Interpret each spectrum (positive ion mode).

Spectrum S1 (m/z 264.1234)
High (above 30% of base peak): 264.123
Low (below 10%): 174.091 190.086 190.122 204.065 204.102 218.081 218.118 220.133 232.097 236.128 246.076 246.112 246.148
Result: Ion formula C14H18NO4+; adduct and structure open. Confidence 0.95. Retention 3.3 min.
Peaks:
m/z 264.123 C14H18NO4+ precursor
m/z 246.112 C14H16NO3+ loss of H2O
m/z 232.097 C13H14NO3+ loss of CH4O
m/z 220.133 C13H18NO2+ loss of CO2
m/z 218.118 C13H16NO2+ loss of CH2O2
m/z 218.081 C12H12NO3+ loss of C2H6O
m/z 204.102 C12H14NO2+ loss of C2H4O2
m/z 204.065 C11H10NO3+ loss of C3H8O
m/z 190.122 C12H16NO+ loss of C2H2O3
m/z 190.086 C11H12NO2+ loss of C3H6O2
m/z 174.091 C11H12NO+ loss of C3H6O3

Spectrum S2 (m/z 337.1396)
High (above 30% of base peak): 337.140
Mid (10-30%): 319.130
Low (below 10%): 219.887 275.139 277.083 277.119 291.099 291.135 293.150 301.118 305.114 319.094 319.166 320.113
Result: Tentative composition C16H21N2O6+. Confidence 0.81. Retention 3.3 min.
Peaks:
m/z 337.140 C16H21N2O6+ precursor
m/z 320.113 C16H18NO6+ loss of NH3
m/z 319.130 C16H19N2O5+ loss of H2O
m/z 305.114 C15H17N2O5+ loss of CH4O
m/z 301.118 C16H17N2O4+ loss of 2 H2O
m/z 293.150 C15H21N2O4+ loss of CO2
m/z 291.135 C15H19N2O4+ loss of CH2O2
m/z 291.099 C14H15N2O5+ loss of C2H6O
m/z 277.119 C14H17N2O4+ loss of C2H4O2
m/z 277.083 C13H13N2O5+ loss of C3H8O
m/z 275.139 C15H19N2O3+ loss of CH2O3

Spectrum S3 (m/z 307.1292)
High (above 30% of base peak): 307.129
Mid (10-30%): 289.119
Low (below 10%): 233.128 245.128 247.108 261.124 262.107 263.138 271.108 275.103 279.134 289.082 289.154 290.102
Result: Ion formula C15H19N2O5+; adduct and structure open. Confidence 1.00. Retention 3.3 min.
Peaks:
m/z 307.129 C15H19N2O5+ precursor
m/z 289.119 C15H17N2O4+ loss of H2O
m/z 279.134 C14H19N2O4+ loss of CO
m/z 275.103 C14H15N2O4+ loss of CH4O
m/z 271.108 C15H15N2O3+ loss of 2 H2O
m/z 261.124 C14H17N2O3+ loss of CH2O2
m/z 247.108 C13H15N2O3+ loss of C2H4O2
m/z 245.128 C14H17N2O2+ loss of CH2O3
m/z 233.128 C13H17N2O2+ loss of C2H2O3

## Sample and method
Listed for the study as a whole: Synechococcus, environmental samples
Mass spectrometer: Orbitrap QExactive HF
Preparation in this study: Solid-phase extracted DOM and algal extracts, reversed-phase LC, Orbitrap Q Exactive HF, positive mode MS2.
Sample: material: mixture of algal extract and marine DOM
Title: DOM Interlab-LCMS 2021 - lab15
Tags: DOM, Interlab Study
Accession: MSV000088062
